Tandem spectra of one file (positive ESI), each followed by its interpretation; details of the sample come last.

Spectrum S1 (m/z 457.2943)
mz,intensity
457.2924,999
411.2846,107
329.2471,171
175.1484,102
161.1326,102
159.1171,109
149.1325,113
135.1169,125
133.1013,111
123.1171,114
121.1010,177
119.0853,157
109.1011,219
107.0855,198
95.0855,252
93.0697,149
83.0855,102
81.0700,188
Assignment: Composition C28H41O5+; not identified further. RT = 351 s.
Fragment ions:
- m/z 81.0700 C6H9+
- m/z 83.0855 C6H11+
- m/z 93.0697 C7H9+
- m/z 95.0855 C7H11+
- m/z 107.0855 C8H11+
- m/z 109.1011 C8H13+
- m/z 119.0853 C9H11+
- m/z 123.1171 C9H15+
- m/z 133.1013 C10H13+
- m/z 135.1169 C10H15+
- m/z 149.1325 C11H17+
- m/z 159.1171 C12H15+
- m/z 161.1326 C12H17+
- m/z 175.1484 C13H19+
- m/z 329.2471 C22H33O2+ loss of C6H8O3
- m/z 457.2924 precursor

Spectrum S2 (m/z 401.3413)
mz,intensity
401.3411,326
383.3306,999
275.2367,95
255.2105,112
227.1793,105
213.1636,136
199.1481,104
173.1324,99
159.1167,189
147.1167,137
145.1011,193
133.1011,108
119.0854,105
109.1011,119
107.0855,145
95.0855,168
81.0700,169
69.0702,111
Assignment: Composition C27H45O2+; not identified further. Likely class: Steroids and steroid derivatives. RT = 361 s.
Fragment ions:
- m/z 69.0702 C5H9+
- m/z 81.0700 C6H9+
- m/z 95.0855 C7H11+
- m/z 107.0855 C8H11+
- m/z 109.1011 C8H13+
- m/z 119.0854 C9H11+
- m/z 133.1011 C10H13+
- m/z 145.1011 C11H13+
- m/z 147.1167 C11H15+
- m/z 159.1167 C12H15+
- m/z 173.1324 C13H17+
- m/z 199.1481 C15H19+
- m/z 213.1636 C16H21+ loss of C11H24O2
- m/z 227.1793 C17H23+ loss of C10H22O2
- m/z 255.2105 C19H27+ loss of C8H18O2
- m/z 275.2367 C19H31O+ loss of C8H14O
- m/z 383.3306 C27H43O+ loss of H2O
- m/z 401.3411 precursor

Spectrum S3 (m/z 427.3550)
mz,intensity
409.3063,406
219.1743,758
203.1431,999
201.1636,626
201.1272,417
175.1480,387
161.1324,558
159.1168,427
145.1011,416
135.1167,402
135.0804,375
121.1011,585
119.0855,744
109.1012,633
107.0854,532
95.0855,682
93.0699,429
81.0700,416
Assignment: Composition C29H47O2+; not identified further. Likely class: Prenol lipids. RT = 354 s.
Fragment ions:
- m/z 81.0700 C6H9+
- m/z 93.0699 C7H9+
- m/z 95.0855 C7H11+
- m/z 107.0854 C8H11+
- m/z 109.1012 C8H13+
- m/z 119.0855 C9H11+
- m/z 135.0804 C9H11O+
- m/z 135.1167 C10H15+
- m/z 145.1011 C11H13+
- m/z 159.1168 C12H15+
- m/z 161.1324 C12H17+
- m/z 175.1480 C13H19+
- m/z 201.1272 C14H17O+
- m/z 201.1636 C15H21+
- m/z 203.1431 C14H19O+
- m/z 219.1743 C15H23O+

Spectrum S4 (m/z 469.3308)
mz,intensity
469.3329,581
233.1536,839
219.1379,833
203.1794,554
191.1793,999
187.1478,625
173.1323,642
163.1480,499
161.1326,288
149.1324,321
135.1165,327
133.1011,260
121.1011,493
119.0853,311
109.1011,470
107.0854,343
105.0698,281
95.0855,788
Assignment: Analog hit: 3-O-acetyl-11-hydroxy-beta-boswellic acid | CC(=O)OC1CCC2(C)C(CCC3(C)C2C(O)C=C2C4C(C)C(C)CCC4(C)CCC23C)C1(C)C(=O)O | [M+H-H2O]+ | delta -28.0313 | -C2H4. Ion formula C30H45O4+. Treat the relationship as a lead only. RT = 364 s.
Fragment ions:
- m/z 95.0855 C7H11+
- m/z 105.0698 C8H9+
- m/z 107.0854 C8H11+
- m/z 109.1011 C8H13+
- m/z 119.0853 C9H11+
- m/z 133.1011 C10H13+
- m/z 135.1165 C10H15+
- m/z 149.1324 C11H17+
- m/z 161.1326 C12H17+
- m/z 163.1480 C12H19+
- m/z 173.1323 C13H17+
- m/z 187.1478 C14H19+
- m/z 191.1793 C14H23+
- m/z 203.1794 C15H23+
- m/z 219.1379 C14H19O2+
- m/z 233.1536 C15H21O2+
- m/z 469.3329 precursor

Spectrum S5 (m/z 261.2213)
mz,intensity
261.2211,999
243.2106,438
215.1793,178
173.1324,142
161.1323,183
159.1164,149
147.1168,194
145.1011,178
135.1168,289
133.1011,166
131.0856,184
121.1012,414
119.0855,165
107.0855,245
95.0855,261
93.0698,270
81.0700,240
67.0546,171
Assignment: Composition C18H29O+; not identified further. RT = 367 s.
Fragment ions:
- m/z 67.0546 C5H7+ loss of C13H22O
- m/z 81.0700 C6H9+ loss of C12H20O
- m/z 93.0698 C7H9+ loss of C11H20O
- m/z 95.0855 C7H11+ loss of C11H18O
- m/z 107.0855 C8H11+ loss of C10H18O
- m/z 119.0855 C9H11+ loss of C9H18O
- m/z 131.0856 C10H11+ loss of C8H18O
- m/z 133.1011 C10H13+ loss of C8H16O
- m/z 135.1168 C10H15+ loss of C8H14O
- m/z 145.1011 C11H13+ loss of C7H16O
- m/z 147.1168 C11H15+ loss of C7H14O
- m/z 159.1164 C12H15+ loss of C6H14O
- m/z 161.1323 C12H17+ loss of C6H12O
- m/z 173.1324 C13H17+ loss of C5H12O
- m/z 215.1793 C16H23+ loss of C2H6O
- m/z 243.2106 C18H27+ loss of H2O
- m/z 261.2211 precursor

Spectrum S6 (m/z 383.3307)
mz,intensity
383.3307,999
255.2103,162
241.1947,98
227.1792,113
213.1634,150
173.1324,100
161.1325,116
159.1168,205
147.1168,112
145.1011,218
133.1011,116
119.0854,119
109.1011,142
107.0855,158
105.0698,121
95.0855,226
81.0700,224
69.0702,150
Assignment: Composition C27H43O+; not identified further. Likely class: Steroids and steroid derivatives. RT = 361 s.
Fragment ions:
- m/z 69.0702 C5H9+
- m/z 81.0700 C6H9+
- m/z 95.0855 C7H11+
- m/z 105.0698 C8H9+
- m/z 107.0855 C8H11+
- m/z 109.1011 C8H13+
- m/z 119.0854 C9H11+
- m/z 133.1011 C10H13+
- m/z 145.1011 C11H13+
- m/z 147.1168 C11H15+
- m/z 159.1168 C12H15+
- m/z 161.1325 C12H17+
- m/z 173.1324 C13H17+
- m/z 213.1634 C16H21+ loss of C11H22O
- m/z 227.1792 C17H23+ loss of C10H20O
- m/z 241.1947 C18H25+ loss of C9H18O
- m/z 255.2103 C19H27+ loss of C8H16O
- m/z 383.3307 precursor

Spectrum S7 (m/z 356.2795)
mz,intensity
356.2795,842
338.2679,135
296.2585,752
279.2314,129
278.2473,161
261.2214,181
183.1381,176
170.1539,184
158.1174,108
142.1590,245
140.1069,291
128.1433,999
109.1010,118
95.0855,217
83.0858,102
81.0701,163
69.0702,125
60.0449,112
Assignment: Likely formula C20H37NO4 ([M+H]+, ion C20H38NO4+). RT = 359 s.
Fragment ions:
- m/z 60.0449 C2H6NO+
- m/z 69.0702 C5H9+
- m/z 81.0701 C6H9+
- m/z 83.0858 C6H11+
- m/z 95.0855 C7H11+
- m/z 109.1010 C8H13+
- m/z 128.1433 C8H18N+
- m/z 140.1069 C8H14NO+
- m/z 142.1590 C9H20N+
- m/z 158.1174 C8H16NO2+ loss of C12H22O2
- m/z 170.1539 C10H20NO+ loss of C10H18O3
- m/z 183.1381 C11H19O2+ loss of C9H19NO2
- m/z 261.2214 C18H29O+ loss of C2H9NO3
- m/z 278.2473 C18H32NO+ loss of C2H6O3
- m/z 279.2314 C18H31O2+ loss of C2H7NO2
- m/z 296.2585 C18H34NO2+ loss of C2H4O2
- m/z 338.2679 C20H36NO3+ loss of H2O
- m/z 356.2795 precursor

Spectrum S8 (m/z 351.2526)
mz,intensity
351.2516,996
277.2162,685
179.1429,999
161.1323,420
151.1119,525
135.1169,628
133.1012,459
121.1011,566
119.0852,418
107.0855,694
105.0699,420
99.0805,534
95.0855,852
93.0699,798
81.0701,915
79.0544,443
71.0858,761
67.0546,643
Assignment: Composition C21H35O4+; not identified further. RT = 365 s.
Fragment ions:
- m/z 67.0546 C5H7+
- m/z 71.0858 C5H11+
- m/z 79.0544 C6H7+
- m/z 81.0701 C6H9+
- m/z 93.0699 C7H9+
- m/z 95.0855 C7H11+
- m/z 99.0805 C6H11O+
- m/z 105.0699 C8H9+
- m/z 107.0855 C8H11+
- m/z 119.0852 C9H11+
- m/z 133.1012 C10H13+
- m/z 135.1169 C10H15+
- m/z 151.1119 C10H15O+
- m/z 161.1323 C12H17+ loss of C9H18O4
- m/z 179.1429 C12H19O+ loss of C9H16O3
- m/z 277.2162 C18H29O2+ loss of C3H6O2
- m/z 351.2516 precursor

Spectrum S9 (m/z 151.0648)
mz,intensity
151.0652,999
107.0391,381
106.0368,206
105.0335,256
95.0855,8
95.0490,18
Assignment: Unassigned. RT = 353 s

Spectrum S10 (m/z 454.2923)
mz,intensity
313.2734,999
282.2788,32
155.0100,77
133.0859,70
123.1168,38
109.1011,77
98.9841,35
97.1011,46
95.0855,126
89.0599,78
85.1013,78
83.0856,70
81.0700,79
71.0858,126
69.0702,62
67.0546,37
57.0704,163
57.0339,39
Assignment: Level 3: LPE 16:0 | C21H44NO7P | [M+H]+. RT = 367 s.
Fragment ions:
- m/z 57.0704 C4H9+
- m/z 69.0702 C5H9+
- m/z 71.0858 C5H11+
- m/z 81.0700 C6H9+
- m/z 83.0856 C6H11+
- m/z 85.1013 C6H13+
- m/z 89.0599 C4H9O2+
- m/z 95.0855 C7H11+
- m/z 97.1011 C7H13+
- m/z 109.1011 C8H13+
- m/z 133.0859 C6H13O3+
- m/z 155.0100 C3H8O5P+
- m/z 313.2734 C19H37O3+ loss of C2H8NO4P

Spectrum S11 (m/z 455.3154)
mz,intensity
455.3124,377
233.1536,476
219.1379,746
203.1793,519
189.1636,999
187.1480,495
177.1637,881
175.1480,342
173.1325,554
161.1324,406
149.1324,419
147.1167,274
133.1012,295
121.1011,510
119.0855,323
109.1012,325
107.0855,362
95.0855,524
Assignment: Composition C29H43O4+; not identified further. RT = 357 s.
Fragment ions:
- m/z 95.0855 C7H11+
- m/z 107.0855 C8H11+
- m/z 109.1012 C8H13+
- m/z 119.0855 C9H11+
- m/z 133.1012 C10H13+
- m/z 147.1167 C11H15+
- m/z 149.1324 C11H17+
- m/z 161.1324 C12H17+
- m/z 173.1325 C13H17+
- m/z 175.1480 C13H19+
- m/z 177.1637 C13H21+
- m/z 187.1480 C14H19+
- m/z 189.1636 C14H21+
- m/z 203.1793 C15H23+
- m/z 219.1379 C14H19O2+
- m/z 233.1536 C15H21O2+
- m/z 455.3124 precursor

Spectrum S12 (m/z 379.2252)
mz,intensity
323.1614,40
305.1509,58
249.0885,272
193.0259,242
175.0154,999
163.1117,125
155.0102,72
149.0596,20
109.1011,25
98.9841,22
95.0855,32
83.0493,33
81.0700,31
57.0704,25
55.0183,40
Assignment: No confident match or formula. RT = 369 s

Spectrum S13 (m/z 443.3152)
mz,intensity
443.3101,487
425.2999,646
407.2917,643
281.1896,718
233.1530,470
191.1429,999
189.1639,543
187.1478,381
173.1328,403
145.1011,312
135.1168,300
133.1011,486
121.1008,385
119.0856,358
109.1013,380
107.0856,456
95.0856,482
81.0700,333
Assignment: Composition C28H43O4+; not identified further. RT = 372 s.
Fragment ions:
- m/z 81.0700 C6H9+
- m/z 95.0856 C7H11+
- m/z 107.0856 C8H11+
- m/z 109.1013 C8H13+
- m/z 119.0856 C9H11+
- m/z 133.1011 C10H13+
- m/z 135.1168 C10H15+
- m/z 145.1011 C11H13+
- m/z 173.1328 C13H17+
- m/z 187.1478 C14H19+
- m/z 189.1639 C14H21+
- m/z 191.1429 C13H19O+
- m/z 233.1530 C15H21O2+
- m/z 281.1896 C20H25O+ loss of C8H18O3
Candidates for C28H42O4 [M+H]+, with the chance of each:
- C=C(C)C1CCC(C)(O)C1C=CC(C)=CC1CC23C(C=O)CCC(C)C2CCCOC3O1 (0.06)
- Triptocalline A, CC1=C2CCC3C(C)(CCC4(C)C5CC(C)C(=O)C(O)C5(C)CCC34C)C2CC(O)C1=O (0.04)
- other (0.90)

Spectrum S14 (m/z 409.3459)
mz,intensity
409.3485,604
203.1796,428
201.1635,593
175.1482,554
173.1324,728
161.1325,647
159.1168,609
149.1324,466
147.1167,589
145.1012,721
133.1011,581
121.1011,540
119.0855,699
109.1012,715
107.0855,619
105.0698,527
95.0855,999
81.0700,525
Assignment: Formula only (level 4): ion C29H45O+; adduct uncertain. RT = 357 s.
Fragment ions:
- m/z 81.0700 C6H9+
- m/z 95.0855 C7H11+
- m/z 105.0698 C8H9+
- m/z 107.0855 C8H11+
- m/z 109.1012 C8H13+
- m/z 119.0855 C9H11+
- m/z 133.1011 C10H13+
- m/z 145.1012 C11H13+
- m/z 147.1167 C11H15+
- m/z 149.1324 C11H17+
- m/z 159.1168 C12H15+
- m/z 161.1325 C12H17+
- m/z 173.1324 C13H17+
- m/z 175.1482 C13H19+
- m/z 201.1635 C15H21+
- m/z 203.1796 C15H23+
- m/z 409.3485 precursor

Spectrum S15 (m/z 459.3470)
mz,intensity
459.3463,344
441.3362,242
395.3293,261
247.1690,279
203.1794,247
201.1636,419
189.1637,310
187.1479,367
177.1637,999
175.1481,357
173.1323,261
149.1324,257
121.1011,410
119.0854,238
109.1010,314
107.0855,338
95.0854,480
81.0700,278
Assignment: Likely formula C29H46O4 ([M+H]+, ion C29H47O4+). Likely class: Prenol lipids. RT = 351 s.
Fragment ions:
- m/z 81.0700 C6H9+
- m/z 95.0854 C7H11+
- m/z 107.0855 C8H11+
- m/z 109.1010 C8H13+
- m/z 119.0854 C9H11+
- m/z 149.1324 C11H17+
- m/z 173.1323 C13H17+
- m/z 175.1481 C13H19+
- m/z 177.1637 C13H21+
- m/z 187.1479 C14H19+
- m/z 189.1637 C14H21+
- m/z 201.1636 C15H21+
- m/z 203.1794 C15H23+
- m/z 247.1690 C16H23O2+
- m/z 441.3362 C29H45O3+ loss of H2O
- m/z 459.3463 precursor

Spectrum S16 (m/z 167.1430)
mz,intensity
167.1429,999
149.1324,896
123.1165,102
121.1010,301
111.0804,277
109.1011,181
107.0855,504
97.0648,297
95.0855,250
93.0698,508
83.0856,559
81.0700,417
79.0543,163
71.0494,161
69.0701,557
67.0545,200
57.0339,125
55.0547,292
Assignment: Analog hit: 12-Hydroxy lauric acid | O=C(O)CCCCCCCCCCCO | [M+H-2H2O]+ | delta -14.0157 | -CH2. Ion formula C11H19O+. RT = 349 s.
Fragment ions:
- m/z 55.0547 C4H7+ loss of C7H12O
- m/z 57.0339 C3H5O+ loss of C8H14
- m/z 67.0545 C5H7+ loss of C6H12O
- m/z 69.0701 C5H9+ loss of C6H10O
- m/z 71.0494 C4H7O+ loss of C7H12
- m/z 79.0543 C6H7+ loss of C5H12O
- m/z 81.0700 C6H9+ loss of C5H10O
- m/z 83.0856 C6H11+ loss of C5H8O
- m/z 93.0698 C7H9+ loss of C4H10O
- m/z 95.0855 C7H11+ loss of C4H8O
- m/z 97.0648 C6H9O+ loss of C5H10
- m/z 107.0855 C8H11+ loss of C3H8O
- m/z 109.1011 C8H13+ loss of C3H6O
- m/z 111.0804 C7H11O+ loss of C4H8
- m/z 123.1165 C9H15+ loss of C2H4O
- m/z 149.1324 C11H17+ loss of H2O
- m/z 167.1429 precursor

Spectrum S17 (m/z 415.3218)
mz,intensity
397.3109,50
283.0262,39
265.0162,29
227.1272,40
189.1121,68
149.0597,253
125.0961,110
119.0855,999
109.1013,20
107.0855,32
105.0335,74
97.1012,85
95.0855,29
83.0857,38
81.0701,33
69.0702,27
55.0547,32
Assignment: Composition C27H43O3+; not identified further. RT = 347 s.
Fragment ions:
- m/z 97.1012 C7H13+
- m/z 105.0335 C7H5O+
- m/z 119.0855 C9H11+
- m/z 125.0961 C8H13O+
- m/z 149.0597 C9H9O2+
- m/z 397.3109 C27H41O2+ loss of H2O
Candidates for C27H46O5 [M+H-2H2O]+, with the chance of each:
- CCC1C(O)C2C(CC(O)C3(C)C(C(C)CC(C)C(=O)O)CCC23)C2(C)CCC(O)CC12 (0.29)
- other (0.71)

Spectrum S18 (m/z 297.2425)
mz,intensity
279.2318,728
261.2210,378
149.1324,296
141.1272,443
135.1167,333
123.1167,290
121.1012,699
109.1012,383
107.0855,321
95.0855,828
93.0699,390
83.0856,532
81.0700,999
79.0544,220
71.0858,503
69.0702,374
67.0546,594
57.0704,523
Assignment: Composition C18H33O3+; not identified further. RT = 364 s.
Fragment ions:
- m/z 57.0704 C4H9+
- m/z 67.0546 C5H7+
- m/z 69.0702 C5H9+
- m/z 71.0858 C5H11+
- m/z 79.0544 C6H7+
- m/z 81.0700 C6H9+
- m/z 83.0856 C6H11+
- m/z 93.0699 C7H9+
- m/z 95.0855 C7H11+
- m/z 107.0855 C8H11+ loss of C10H22O3
- m/z 109.1012 C8H13+ loss of C10H20O3
- m/z 123.1167 C9H15+ loss of C9H18O3
- m/z 135.1167 C10H15+ loss of C8H18O3
- m/z 141.1272 C9H17O+ loss of C9H16O2
- m/z 149.1324 C11H17+ loss of C7H16O3
- m/z 261.2210 C18H29O+ loss of 2 H2O
- m/z 279.2318 C18H31O2+ loss of H2O

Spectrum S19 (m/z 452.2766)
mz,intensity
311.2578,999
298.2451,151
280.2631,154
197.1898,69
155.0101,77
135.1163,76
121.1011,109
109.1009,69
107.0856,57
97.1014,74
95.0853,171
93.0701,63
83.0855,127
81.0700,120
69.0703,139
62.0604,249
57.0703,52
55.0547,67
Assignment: Level 3: LPE 16:1 | C21H42NO7P | [M+H]+. RT = 348 s.
Fragment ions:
- m/z 55.0547 C4H7+
- m/z 57.0703 C4H9+
- m/z 62.0604 C2H8NO+
- m/z 69.0703 C5H9+
- m/z 81.0700 C6H9+
- m/z 83.0855 C6H11+
- m/z 93.0701 C7H9+
- m/z 95.0853 C7H11+
- m/z 97.1014 C7H13+
- m/z 107.0856 C8H11+
- m/z 109.1009 C8H13+
- m/z 135.1163 C10H15+
- m/z 155.0101 C3H8O5P+
- m/z 197.1898 C13H25O+
- m/z 280.2631 C18H34NO+ loss of C3H9O6P
- m/z 311.2578 C19H35O3+ loss of C2H8NO4P

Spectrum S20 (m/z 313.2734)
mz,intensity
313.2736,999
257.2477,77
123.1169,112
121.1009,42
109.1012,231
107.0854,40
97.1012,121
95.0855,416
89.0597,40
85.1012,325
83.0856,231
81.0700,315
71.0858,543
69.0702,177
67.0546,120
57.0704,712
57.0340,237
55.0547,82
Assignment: Composition C19H37O3+; not identified further. Likely class: Glycerolipids. Possibly formed in the source. RT = 368 s.
Fragment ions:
- m/z 55.0547 C4H7+
- m/z 57.0340 C3H5O+
- m/z 57.0704 C4H9+
- m/z 67.0546 C5H7+
- m/z 69.0702 C5H9+
- m/z 71.0858 C5H11+
- m/z 81.0700 C6H9+
- m/z 83.0856 C6H11+
- m/z 85.1012 C6H13+
- m/z 95.0855 C7H11+
- m/z 97.1012 C7H13+
- m/z 107.0854 C8H11+
- m/z 109.1012 C8H13+
- m/z 123.1169 C9H15+ loss of C10H22O3
- m/z 257.2477 C16H33O2+ loss of C3H4O
- m/z 313.2736 precursor

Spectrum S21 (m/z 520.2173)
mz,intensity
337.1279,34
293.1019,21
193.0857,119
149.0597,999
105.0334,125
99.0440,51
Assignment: Likely formula C26H30O10 ([M+NH4]+, ion C26H34NO10+). Likely class: Benzene and substituted derivatives. RT = 360 s.
Fragment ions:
- m/z 99.0440 C5H7O2+
- m/z 105.0334 C7H5O+
- m/z 149.0597 C9H9O2+
- m/z 193.0857 C11H13O3+
Candidates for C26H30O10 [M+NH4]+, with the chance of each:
- O=C(CCC(=O)OCCOCCOC(=O)c1ccccc1)OCCOCCOC(=O)c1ccccc1 (in silico) (0.23)
- other (0.77)

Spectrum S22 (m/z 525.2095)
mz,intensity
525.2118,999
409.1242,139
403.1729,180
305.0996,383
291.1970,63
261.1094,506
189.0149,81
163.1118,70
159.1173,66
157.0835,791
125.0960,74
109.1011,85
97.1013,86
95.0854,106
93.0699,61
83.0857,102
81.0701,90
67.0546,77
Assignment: Likely formula C27H34O9 ([M+Na]+, ion C27H34NaO9+). Likely class: Benzene and substituted derivatives. RT = 366 s.
Fragment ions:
- m/z 67.0546 C5H7+
- m/z 81.0701 C6H9+
- m/z 83.0857 C6H11+
- m/z 93.0699 C7H9+
- m/z 95.0854 C7H11+
- m/z 97.1013 C7H13+
- m/z 109.1011 C8H13+
- m/z 125.0960 C8H13O+
- m/z 157.0835 C6H14NaO3+
- m/z 159.1173 C12H15+
- m/z 163.1118 C11H15O+
- m/z 189.0149 C8H6NaO4+
- m/z 261.1094 C13H18NaO4+
- m/z 305.0996 C14H18NaO6+
- m/z 403.1729 C20H28NaO7+ loss of C7H6O2
- m/z 525.2118 precursor

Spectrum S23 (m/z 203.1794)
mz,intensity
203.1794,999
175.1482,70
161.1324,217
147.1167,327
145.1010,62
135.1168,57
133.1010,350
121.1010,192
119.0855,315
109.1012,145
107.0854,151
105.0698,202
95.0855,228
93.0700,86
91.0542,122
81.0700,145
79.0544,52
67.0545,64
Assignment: Composition C15H23+; not identified further. RT = 358 s.
Fragment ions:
- m/z 67.0545 C5H7+ loss of C10H16
- m/z 79.0544 C6H7+ loss of C9H16
- m/z 81.0700 C6H9+ loss of C9H14
- m/z 91.0542 C7H7+ loss of C8H16
- m/z 93.0700 C7H9+ loss of C8H14
- m/z 95.0855 C7H11+ loss of C8H12
- m/z 105.0698 C8H9+ loss of C7H14
- m/z 107.0854 C8H11+ loss of C7H12
- m/z 109.1012 C8H13+ loss of C7H10
- m/z 119.0855 C9H11+ loss of C6H12
- m/z 133.1010 C10H13+ loss of C5H10
- m/z 135.1168 C10H15+ loss of C5H8
- m/z 145.1010 C11H13+ loss of C4H10
- m/z 147.1167 C11H15+ loss of C4H8
- m/z 161.1324 C12H17+ loss of C3H6
- m/z 175.1482 C13H19+ loss of C2H4
- m/z 203.1794 precursor

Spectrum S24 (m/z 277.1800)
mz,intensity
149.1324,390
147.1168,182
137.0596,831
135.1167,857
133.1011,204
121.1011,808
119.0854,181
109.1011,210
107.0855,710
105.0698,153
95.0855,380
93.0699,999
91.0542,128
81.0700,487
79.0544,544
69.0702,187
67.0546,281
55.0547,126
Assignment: Composition C17H25O3+; not identified further. RT = 359 s.
Fragment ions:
- m/z 55.0547 C4H7+
- m/z 67.0546 C5H7+
- m/z 69.0702 C5H9+
- m/z 79.0544 C6H7+ loss of C11H18O3
- m/z 81.0700 C6H9+ loss of C11H16O3
- m/z 91.0542 C7H7+ loss of C10H18O3
- m/z 93.0699 C7H9+ loss of C10H16O3
- m/z 95.0855 C7H11+ loss of C10H14O3
- m/z 105.0698 C8H9+ loss of C9H16O3
- m/z 107.0855 C8H11+ loss of C9H14O3
- m/z 109.1011 C8H13+ loss of C9H12O3
- m/z 119.0854 C9H11+ loss of C8H14O3
- m/z 133.1011 C10H13+ loss of C7H12O3
- m/z 135.1167 C10H15+ loss of C7H10O3
- m/z 137.0596 C8H9O2+ loss of C9H16O
- m/z 147.1168 C11H15+ loss of C6H10O3
- m/z 149.1324 C11H17+ loss of C6H8O3

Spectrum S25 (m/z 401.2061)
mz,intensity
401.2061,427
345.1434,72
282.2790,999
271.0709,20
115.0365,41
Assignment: Not annotated. RT = 369 s

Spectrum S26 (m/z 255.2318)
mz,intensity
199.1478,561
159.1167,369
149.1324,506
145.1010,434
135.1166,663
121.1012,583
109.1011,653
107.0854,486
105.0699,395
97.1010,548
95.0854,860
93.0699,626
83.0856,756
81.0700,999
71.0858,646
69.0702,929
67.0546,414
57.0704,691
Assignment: Composition C16H31O2+; not identified further. Likely class: Fatty Acyls. RT = 367 s.
Fragment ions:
- m/z 57.0704 C4H9+ loss of C12H22O2
- m/z 67.0546 C5H7+ loss of C11H24O2
- m/z 69.0702 C5H9+ loss of C11H22O2
- m/z 71.0858 C5H11+ loss of C11H20O2
- m/z 81.0700 C6H9+ loss of C10H22O2
- m/z 83.0856 C6H11+ loss of C10H20O2
- m/z 93.0699 C7H9+ loss of C9H22O2
- m/z 95.0854 C7H11+ loss of C9H20O2
- m/z 97.1010 C7H13+ loss of C9H18O2
- m/z 105.0699 C8H9+ loss of C8H22O2
- m/z 107.0854 C8H11+ loss of C8H20O2
- m/z 109.1011 C8H13+ loss of C8H18O2
- m/z 135.1166 C10H15+ loss of C6H16O2

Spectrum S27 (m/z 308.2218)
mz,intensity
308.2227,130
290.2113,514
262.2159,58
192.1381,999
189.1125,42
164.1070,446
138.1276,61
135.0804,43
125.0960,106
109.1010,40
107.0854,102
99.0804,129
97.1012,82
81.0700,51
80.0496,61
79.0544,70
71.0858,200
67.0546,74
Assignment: Likely formula C18H29NO3 ([M+H]+, ion C18H30NO3+). RT = 368 s.
Fragment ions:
- m/z 67.0546 C5H7+
- m/z 71.0858 C5H11+
- m/z 79.0544 C6H7+
- m/z 80.0496 C5H6N+
- m/z 81.0700 C6H9+
- m/z 97.1012 C7H13+
- m/z 99.0804 C6H11O+
- m/z 107.0854 C8H11+
- m/z 109.1010 C8H13+ loss of C10H17NO3
- m/z 125.0960 C8H13O+ loss of C10H17NO2
- m/z 135.0804 C9H11O+ loss of C9H19NO2
- m/z 138.1276 C9H16N+ loss of C9H14O3
- m/z 164.1070 C10H14NO+ loss of C8H16O2
- m/z 192.1381 C12H18NO+ loss of C6H12O2
- m/z 262.2159 C17H28NO+ loss of CH2O2
- m/z 290.2113 C18H28NO2+ loss of H2O
- m/z 308.2227 precursor

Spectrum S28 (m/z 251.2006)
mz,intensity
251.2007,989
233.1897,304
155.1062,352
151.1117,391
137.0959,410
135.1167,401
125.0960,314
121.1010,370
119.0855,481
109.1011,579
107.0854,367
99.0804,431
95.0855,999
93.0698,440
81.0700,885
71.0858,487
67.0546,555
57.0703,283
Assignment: Composition C16H27O2+; not identified further. RT = 369 s.
Fragment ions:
- m/z 57.0703 C4H9+ loss of C12H18O2
- m/z 67.0546 C5H7+ loss of C11H20O2
- m/z 71.0858 C5H11+ loss of C11H16O2
- m/z 81.0700 C6H9+ loss of C10H18O2
- m/z 93.0698 C7H9+ loss of C9H18O2
- m/z 95.0855 C7H11+ loss of C9H16O2
- m/z 99.0804 C6H11O+ loss of C10H16O
- m/z 107.0854 C8H11+ loss of C8H16O2
- m/z 109.1011 C8H13+ loss of C8H14O2
- m/z 119.0855 C9H11+ loss of C7H16O2
- m/z 125.0960 C8H13O+ loss of C8H14O
- m/z 135.1167 C10H15+ loss of C6H12O2
- m/z 137.0959 C9H13O+ loss of C7H14O
- m/z 151.1117 C10H15O+ loss of C6H12O
- m/z 155.1062 C9H15O2+ loss of C7H12
- m/z 233.1897 C16H25O+ loss of H2O
- m/z 251.2007 precursor

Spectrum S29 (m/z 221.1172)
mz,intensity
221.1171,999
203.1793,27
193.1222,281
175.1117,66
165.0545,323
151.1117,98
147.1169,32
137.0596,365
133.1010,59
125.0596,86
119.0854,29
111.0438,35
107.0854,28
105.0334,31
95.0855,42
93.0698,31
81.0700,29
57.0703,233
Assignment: Composition C13H17O3+; not identified further. RT = 370 s.
Fragment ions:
- m/z 57.0703 C4H9+ loss of C9H8O3
- m/z 81.0700 C6H9+ loss of C7H8O3
- m/z 93.0698 C7H9+ loss of C6H8O3
- m/z 95.0855 C7H11+ loss of C6H6O3
- m/z 105.0334 C7H5O+ loss of C6H12O2
- m/z 107.0854 C8H11+ loss of C5H6O3
- m/z 111.0438 C6H7O2+ loss of C7H10O
- m/z 119.0854 C9H11+ loss of C4H6O3
- m/z 125.0596 C7H9O2+ loss of C6H8O
- m/z 133.1010 C10H13+ loss of C3H4O3
- m/z 137.0596 C8H9O2+ loss of C5H8O
- m/z 147.1169 C11H15+ loss of C2H2O3
- m/z 151.1117 C10H15O+ loss of C3H2O2
- m/z 165.0545 C9H9O3+ loss of C4H8
- m/z 175.1117 C12H15O+ loss of CH2O2
- m/z 193.1222 C12H17O2+ loss of CO
- m/z 221.1171 precursor

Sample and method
Source given for the study: environmental samples
MS platform: Q Exactive
Preparation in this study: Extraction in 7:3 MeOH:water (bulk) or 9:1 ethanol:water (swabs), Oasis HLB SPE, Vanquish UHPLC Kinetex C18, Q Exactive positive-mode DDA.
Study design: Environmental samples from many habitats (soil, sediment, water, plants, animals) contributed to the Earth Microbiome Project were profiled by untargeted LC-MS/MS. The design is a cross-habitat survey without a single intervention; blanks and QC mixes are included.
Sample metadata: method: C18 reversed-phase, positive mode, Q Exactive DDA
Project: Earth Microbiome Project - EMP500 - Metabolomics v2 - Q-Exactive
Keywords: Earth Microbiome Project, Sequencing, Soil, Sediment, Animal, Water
